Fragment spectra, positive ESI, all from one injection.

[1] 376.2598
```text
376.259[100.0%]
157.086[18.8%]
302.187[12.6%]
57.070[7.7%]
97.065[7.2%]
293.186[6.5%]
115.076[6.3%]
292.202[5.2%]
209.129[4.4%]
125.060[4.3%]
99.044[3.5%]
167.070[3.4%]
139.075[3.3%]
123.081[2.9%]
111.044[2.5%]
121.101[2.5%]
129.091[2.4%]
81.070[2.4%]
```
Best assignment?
C21H34N3O3+; most likely C21H33N3O3 as [M+H]+. No structure assigned. Estimated probability 0.90. Observed at 8.4 min.
Chance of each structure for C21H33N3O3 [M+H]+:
0.27 CC(C)(C)C(=O)Nc1cc(NC(=O)C(C)(C)C)cc(NC(=O)C(C)(C)C)c1
0.73 something else
Fragment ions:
376.259 = C21H34N3O3+ (precursor)
302.187 = C17H24N3O2+
293.186 = C16H25N2O3+
292.202 = C16H26N3O2+
209.129 = C11H17N2O2+
167.070 = C9H11O3+
157.086 = C8H13O3+
139.075 = C8H11O2+
129.091 = C7H13O2+
125.060 = C7H9O2+
115.076 = C6H11O2+
111.044 = C6H7O2+
99.044 = C5H7O2+
97.065 = C6H9O+
81.070 = C6H9+
57.070 = C4H9+

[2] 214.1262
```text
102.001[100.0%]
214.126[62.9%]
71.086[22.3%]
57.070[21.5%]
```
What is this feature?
C11H19NOS, seen as [M+H]+; assigned to Octhilinone, CCCCCCCCn1sccc1=O. Estimated probability 0.97. Observed at 8.4 min.
Chance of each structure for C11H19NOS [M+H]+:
0.97 Octhilinone, CCCCCCCCn1sccc1=O
0.03 something else
Fragment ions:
214.126 = C11H20NOS+ (precursor)
102.001 = C3H4NOS+
71.086 = C5H11+
57.070 = C4H9+

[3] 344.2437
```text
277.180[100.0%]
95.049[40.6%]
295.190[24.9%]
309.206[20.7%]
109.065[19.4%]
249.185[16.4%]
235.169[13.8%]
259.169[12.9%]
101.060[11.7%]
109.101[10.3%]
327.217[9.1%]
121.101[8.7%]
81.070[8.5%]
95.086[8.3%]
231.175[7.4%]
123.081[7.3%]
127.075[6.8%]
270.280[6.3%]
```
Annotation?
The ion is C18H34NO5+. Estimated probability 1.00. Observed at 8.4 min.
Fragment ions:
327.217 = C18H31O5+
309.206 = C18H29O4+
295.190 = C17H27O4+
277.180 = C17H25O3+
259.169 = C17H23O2+
249.185 = C16H25O2+
235.169 = C15H23O2+
231.175 = C16H23O+
127.075 = C7H11O2+
109.101 = C8H13+
109.065 = C7H9O+
101.060 = C5H9O2+
95.086 = C7H11+
95.049 = C6H7O+
81.070 = C6H9+

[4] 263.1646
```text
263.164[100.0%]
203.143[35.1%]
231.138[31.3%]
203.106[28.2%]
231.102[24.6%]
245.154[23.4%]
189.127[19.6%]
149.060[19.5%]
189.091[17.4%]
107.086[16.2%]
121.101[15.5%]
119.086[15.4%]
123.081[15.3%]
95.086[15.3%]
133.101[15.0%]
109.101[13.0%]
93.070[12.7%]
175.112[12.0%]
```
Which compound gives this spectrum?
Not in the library, but it fragments like Damsin (C=C1C(=O)OC2C1CCC(C)C1CCC(=O)C12C) offset by +14.0157 = +CH2. Formula C16H22O3, [M+H]+. Treat the relationship as a lead only. Observed at 8.4 min.
Fragment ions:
263.164 = C16H23O3+ (precursor)
245.154 = C16H21O2+
231.138 = C15H19O2+
203.143 = C14H19O+
203.106 = C13H15O2+
189.127 = C13H17O+
189.091 = C12H13O2+
175.112 = C12H15O+
133.101 = C10H13+
119.086 = C9H11+
109.101 = C8H13+
107.086 = C8H11+
95.086 = C7H11+
93.070 = C7H9+

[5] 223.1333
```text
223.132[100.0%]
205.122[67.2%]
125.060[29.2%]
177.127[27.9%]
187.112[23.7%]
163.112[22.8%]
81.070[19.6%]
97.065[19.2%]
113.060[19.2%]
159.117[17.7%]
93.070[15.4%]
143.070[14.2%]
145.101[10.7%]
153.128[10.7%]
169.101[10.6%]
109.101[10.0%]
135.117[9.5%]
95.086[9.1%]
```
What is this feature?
The ion is C13H19O3+. Estimated probability 1.00. Observed at 8.4 min.
Fragment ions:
223.132 = C13H19O3+ (precursor)
205.122 = C13H17O2+
187.112 = C13H15O+
177.127 = C12H17O+
169.101 = C13H13+
163.112 = C11H15O+
159.117 = C12H15+
153.128 = C10H17O+
145.101 = C11H13+
143.070 = C7H11O3+
135.117 = C10H15+
125.060 = C7H9O2+
113.060 = C6H9O2+
109.101 = C8H13+
97.065 = C6H9O+
95.086 = C7H11+
93.070 = C7H9+
81.070 = C6H9+

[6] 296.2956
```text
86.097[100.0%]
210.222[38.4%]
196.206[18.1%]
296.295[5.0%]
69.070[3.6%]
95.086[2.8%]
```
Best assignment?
C19H38NO+; most likely C19H37NO as [M+H]+. No structure assigned. Estimated probability 0.78. Observed at 8.4 min.
Fragment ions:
296.295 = C19H38NO+ (precursor)
210.222 = C14H28N+
196.206 = C13H26N+
86.097 = C5H12N+

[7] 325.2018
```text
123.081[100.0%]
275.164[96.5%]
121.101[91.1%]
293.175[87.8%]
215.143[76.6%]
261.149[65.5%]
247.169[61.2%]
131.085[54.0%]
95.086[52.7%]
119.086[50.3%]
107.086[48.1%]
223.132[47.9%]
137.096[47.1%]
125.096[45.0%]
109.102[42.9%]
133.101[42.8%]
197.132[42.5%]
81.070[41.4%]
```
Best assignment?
The ion is C18H29O5+. Estimated probability 0.99. Observed at 8.4 min.
Fragment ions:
293.175 = C17H25O4+
275.164 = C17H23O3+
261.149 = C16H21O3+
247.169 = C16H23O2+
223.132 = C13H19O3+
215.143 = C15H19O+
197.132 = C15H17+
137.096 = C9H13O+
133.101 = C10H13+
131.085 = C10H11+
125.096 = C8H13O+
119.086 = C9H11+
109.102 = C8H13+
107.086 = C8H11+
95.086 = C7H11+
81.070 = C6H9+

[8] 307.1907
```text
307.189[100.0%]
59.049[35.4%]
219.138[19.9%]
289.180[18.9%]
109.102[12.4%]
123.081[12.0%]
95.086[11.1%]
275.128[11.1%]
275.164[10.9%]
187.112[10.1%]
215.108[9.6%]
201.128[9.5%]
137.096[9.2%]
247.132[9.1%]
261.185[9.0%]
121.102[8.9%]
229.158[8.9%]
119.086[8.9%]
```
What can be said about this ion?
The ion is C18H27O4+. Estimated probability 0.99. Observed at 8.5 min.
Fragment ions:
307.189 = C18H27O4+ (precursor)
289.180 = C18H25O3+
275.164 = C17H23O3+
261.185 = C17H25O2+
229.158 = C16H21O+
219.138 = C14H19O2+
201.128 = C14H17O+
187.112 = C13H15O+
137.096 = C9H13O+
119.086 = C9H11+
109.102 = C8H13+
95.086 = C7H11+
59.049 = C3H7O+

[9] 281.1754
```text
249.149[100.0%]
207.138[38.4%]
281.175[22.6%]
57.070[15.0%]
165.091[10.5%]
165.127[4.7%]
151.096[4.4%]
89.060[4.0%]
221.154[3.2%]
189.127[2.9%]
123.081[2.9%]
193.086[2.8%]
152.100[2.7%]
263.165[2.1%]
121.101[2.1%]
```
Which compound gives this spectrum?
Level 3: related to the [M+H]+ ion of Methyl jasmonate, CCC=CCC1C(=O)CCC1CC(=O)OC, with +C3H4O (+56.0262 Da). Ion C16H25O4+, neutral C16H24O4. Treat the relationship as a lead only. Observed at 8.5 min.
Fragment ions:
281.175 = C16H25O4+ (precursor)
263.165 = C16H23O3+
249.149 = C15H21O3+
221.154 = C14H21O2+
207.138 = C13H19O2+
193.086 = C11H13O3+
189.127 = C13H17O+
165.127 = C11H17O+
165.091 = C10H13O2+
57.070 = C4H9+

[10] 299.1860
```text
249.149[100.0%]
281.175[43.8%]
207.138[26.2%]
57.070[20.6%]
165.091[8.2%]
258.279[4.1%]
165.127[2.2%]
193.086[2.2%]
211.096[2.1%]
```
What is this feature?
The ion is C16H27O5+. Estimated probability 1.00. Observed at 8.5 min.
Fragment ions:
281.175 = C16H25O4+
249.149 = C15H21O3+
207.138 = C13H19O2+
165.091 = C10H13O2+
57.070 = C4H9+

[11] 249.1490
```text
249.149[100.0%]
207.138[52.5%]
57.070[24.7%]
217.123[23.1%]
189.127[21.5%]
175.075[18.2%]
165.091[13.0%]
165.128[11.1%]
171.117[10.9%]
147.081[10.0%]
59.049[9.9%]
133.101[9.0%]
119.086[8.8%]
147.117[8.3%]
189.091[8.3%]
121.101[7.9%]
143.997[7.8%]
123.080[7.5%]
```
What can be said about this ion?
The ion is C15H21O3+. Estimated probability 1.00. May be an in-source fragment of scan 9. Observed at 8.5 min.
Fragment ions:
249.149 = C15H21O3+ (precursor)
217.123 = C14H17O2+
207.138 = C13H19O2+
189.127 = C13H17O+
189.091 = C12H13O2+
175.075 = C11H11O2+
171.117 = C13H15+
165.128 = C11H17O+
165.091 = C10H13O2+
147.117 = C11H15+
147.081 = C10H11O+
133.101 = C10H13+
119.086 = C9H11+
59.049 = C3H7O+
57.070 = C4H9+

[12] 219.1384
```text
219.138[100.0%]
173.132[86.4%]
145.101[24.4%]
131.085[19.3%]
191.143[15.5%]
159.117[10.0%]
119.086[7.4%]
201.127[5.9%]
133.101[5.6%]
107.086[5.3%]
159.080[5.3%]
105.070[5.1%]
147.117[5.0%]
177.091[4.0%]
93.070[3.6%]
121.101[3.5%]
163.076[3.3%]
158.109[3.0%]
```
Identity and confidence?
The ion is C14H19O2+. Possibly formed in the source. Estimated probability 1.00. Observed at 8.5 min.
Fragment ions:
219.138 = C14H19O2+ (precursor)
201.127 = C14H17O+
191.143 = C13H19O+
177.091 = C11H13O2+
173.132 = C13H17+
159.117 = C12H15+
159.080 = C11H11O+
147.117 = C11H15+
145.101 = C11H13+
133.101 = C10H13+
131.085 = C10H11+
119.086 = C9H11+
107.086 = C8H11+
105.070 = C8H9+
93.070 = C7H9+

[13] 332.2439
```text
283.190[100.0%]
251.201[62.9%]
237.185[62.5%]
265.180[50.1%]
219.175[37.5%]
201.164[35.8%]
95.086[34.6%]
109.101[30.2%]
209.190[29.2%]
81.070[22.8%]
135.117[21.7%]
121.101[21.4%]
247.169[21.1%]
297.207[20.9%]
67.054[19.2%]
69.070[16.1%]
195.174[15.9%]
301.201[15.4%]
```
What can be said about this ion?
C17H34NO5+; most likely C17H30O5 as [M+NH4]+. No structure assigned. Estimated probability 0.99. Observed at 8.5 min.
Fragment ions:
301.201 = C16H29O5+
297.207 = C17H29O4+
283.190 = C16H27O4+
265.180 = C16H25O3+
251.201 = C16H27O2+
247.169 = C16H23O2+
237.185 = C15H25O2+
219.175 = C15H23O+
209.190 = C14H25O+
201.164 = C15H21+
195.174 = C13H23O+
135.117 = C10H15+
109.101 = C8H13+
95.086 = C7H11+
81.070 = C6H9+
69.070 = C5H9+
67.054 = C5H7+

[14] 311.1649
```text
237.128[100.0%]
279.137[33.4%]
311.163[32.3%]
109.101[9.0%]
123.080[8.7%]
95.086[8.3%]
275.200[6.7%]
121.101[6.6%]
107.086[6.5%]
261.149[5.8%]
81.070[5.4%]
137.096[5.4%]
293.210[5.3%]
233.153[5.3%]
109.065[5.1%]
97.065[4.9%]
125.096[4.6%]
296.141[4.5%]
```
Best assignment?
The ion is C20H23O3+. Estimated probability 1.00. Observed at 8.6 min.
Fragment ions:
311.163 = C20H23O3+ (precursor)
279.137 = C19H19O2+
261.149 = C16H21O3+
237.128 = C17H17O+
137.096 = C9H13O+
125.096 = C8H13O+
109.101 = C8H13+
109.065 = C7H9O+
107.086 = C8H11+
97.065 = C6H9O+
95.086 = C7H11+
81.070 = C6H9+

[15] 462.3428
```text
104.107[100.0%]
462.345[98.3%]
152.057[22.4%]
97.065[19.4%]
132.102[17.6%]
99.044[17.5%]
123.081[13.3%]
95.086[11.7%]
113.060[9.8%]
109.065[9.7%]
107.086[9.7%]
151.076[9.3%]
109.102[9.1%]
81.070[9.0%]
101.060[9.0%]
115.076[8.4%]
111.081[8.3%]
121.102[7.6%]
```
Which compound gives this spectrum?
The ion is C24H48NO7+. Estimated probability 0.91. Observed at 8.6 min.
Fragment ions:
462.345 = C24H48NO7+ (precursor)
151.076 = C9H11O2+
132.102 = C6H14NO2+
115.076 = C6H11O2+
113.060 = C6H9O2+
111.081 = C7H11O+
109.102 = C8H13+
109.065 = C7H9O+
107.086 = C8H11+
104.107 = C5H14NO+
101.060 = C5H9O2+
99.044 = C5H7O2+
97.065 = C6H9O+
95.086 = C7H11+
81.070 = C6H9+

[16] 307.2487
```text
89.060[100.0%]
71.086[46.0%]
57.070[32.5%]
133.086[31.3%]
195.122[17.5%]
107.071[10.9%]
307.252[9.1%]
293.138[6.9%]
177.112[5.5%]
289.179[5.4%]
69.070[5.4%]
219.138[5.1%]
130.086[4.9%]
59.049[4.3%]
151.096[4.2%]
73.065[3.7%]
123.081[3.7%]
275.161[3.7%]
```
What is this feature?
The ion is C16H35O5+. Estimated probability 1.00. Observed at 8.6 min.
Fragment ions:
195.122 = C8H19O5+
177.112 = C8H17O4+
151.096 = C6H15O4+
133.086 = C6H13O3+
107.071 = C4H11O3+
89.060 = C4H9O2+
71.086 = C5H11+
69.070 = C5H9+
59.049 = C3H7O+
57.070 = C4H9+

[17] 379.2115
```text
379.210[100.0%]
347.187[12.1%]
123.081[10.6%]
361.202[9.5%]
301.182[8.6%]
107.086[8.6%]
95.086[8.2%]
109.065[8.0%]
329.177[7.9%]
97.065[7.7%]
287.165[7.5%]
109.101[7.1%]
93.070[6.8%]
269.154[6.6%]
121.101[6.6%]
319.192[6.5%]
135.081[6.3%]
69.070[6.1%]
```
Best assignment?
The ion is C21H31O6+. Estimated probability 1.00. Observed at 8.6 min.
Fragment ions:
379.210 = C21H31O6+ (precursor)
361.202 = C21H29O5+
347.187 = C20H27O5+
319.192 = C19H27O4+
287.165 = C18H23O3+
269.154 = C18H21O2+
135.081 = C9H11O+
109.101 = C8H13+
109.065 = C7H9O+
107.086 = C8H11+
97.065 = C6H9O+
95.086 = C7H11+
93.070 = C7H9+
69.070 = C5H9+

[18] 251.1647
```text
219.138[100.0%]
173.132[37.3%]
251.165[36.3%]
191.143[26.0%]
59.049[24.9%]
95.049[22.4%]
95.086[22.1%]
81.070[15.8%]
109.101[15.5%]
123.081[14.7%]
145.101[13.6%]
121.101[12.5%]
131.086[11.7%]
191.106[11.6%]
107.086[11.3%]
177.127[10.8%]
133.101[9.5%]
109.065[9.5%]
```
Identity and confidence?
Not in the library, but it fragments like Methyl jasmonate (CCC=CCC1C(=O)CCC1CC(=O)OC) offset by +26.0157 = +C2H2. That gives C15H22O3 ([M+H]+). Most simply C2H2 more (two carbons and a double bond), position undetermined. The scaffold is a hypothesis. Observed at 8.6 min.
Fragment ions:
251.165 = C15H23O3+ (precursor)
219.138 = C14H19O2+
191.143 = C13H19O+
191.106 = C12H15O2+
177.127 = C12H17O+
173.132 = C13H17+
145.101 = C11H13+
133.101 = C10H13+
131.086 = C10H11+
109.101 = C8H13+
109.065 = C7H9O+
107.086 = C8H11+
95.086 = C7H11+
95.049 = C6H7O+
81.070 = C6H9+

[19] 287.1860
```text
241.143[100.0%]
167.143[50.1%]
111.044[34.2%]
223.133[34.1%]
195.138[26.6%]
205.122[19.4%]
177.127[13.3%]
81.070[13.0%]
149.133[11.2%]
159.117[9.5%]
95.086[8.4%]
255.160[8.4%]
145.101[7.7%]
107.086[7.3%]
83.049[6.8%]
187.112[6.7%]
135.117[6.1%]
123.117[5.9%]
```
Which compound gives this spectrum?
C15H27O5+; most likely C15H26O5 as [M+H]+. No structure assigned. Estimated probability 0.99. Observed at 8.6 min.
Fragment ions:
255.160 = C14H23O4+
241.143 = C13H21O4+
223.133 = C13H19O3+
205.122 = C13H17O2+
195.138 = C12H19O2+
187.112 = C13H15O+
177.127 = C12H17O+
167.143 = C11H19O+
159.117 = C12H15+
149.133 = C11H17+
145.101 = C11H13+
135.117 = C10H15+
123.117 = C9H15+
111.044 = C6H7O2+
107.086 = C8H11+
95.086 = C7H11+
83.049 = C5H7O+
81.070 = C6H9+

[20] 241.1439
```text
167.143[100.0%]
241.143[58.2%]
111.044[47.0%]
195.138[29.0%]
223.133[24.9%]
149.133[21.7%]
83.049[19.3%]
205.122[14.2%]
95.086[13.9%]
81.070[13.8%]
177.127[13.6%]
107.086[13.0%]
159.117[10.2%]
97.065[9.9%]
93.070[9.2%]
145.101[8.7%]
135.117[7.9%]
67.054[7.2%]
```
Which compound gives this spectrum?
The ion is C13H21O4+. Estimated probability 0.97. Observed at 8.6 min.
Fragment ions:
241.143 = C13H21O4+ (precursor)
223.133 = C13H19O3+
205.122 = C13H17O2+
195.138 = C12H19O2+
177.127 = C12H17O+
167.143 = C11H19O+
159.117 = C12H15+
149.133 = C11H17+
145.101 = C11H13+
135.117 = C10H15+
111.044 = C6H7O2+
107.086 = C8H11+
97.065 = C6H9O+
95.086 = C7H11+
93.070 = C7H9+
83.049 = C5H7O+
81.070 = C6H9+
67.054 = C5H7+

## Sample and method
Listed for the study as a whole: environmental samples, Synechococcus
Acquired on: Q Exactive
Run details: method: positive mode, Q Exactive, MS2 DDA; material: marine DOM extract with 15 ug/mL algae extract added
Study: DOM LCMS Interlab Ring Trial - Lab 2
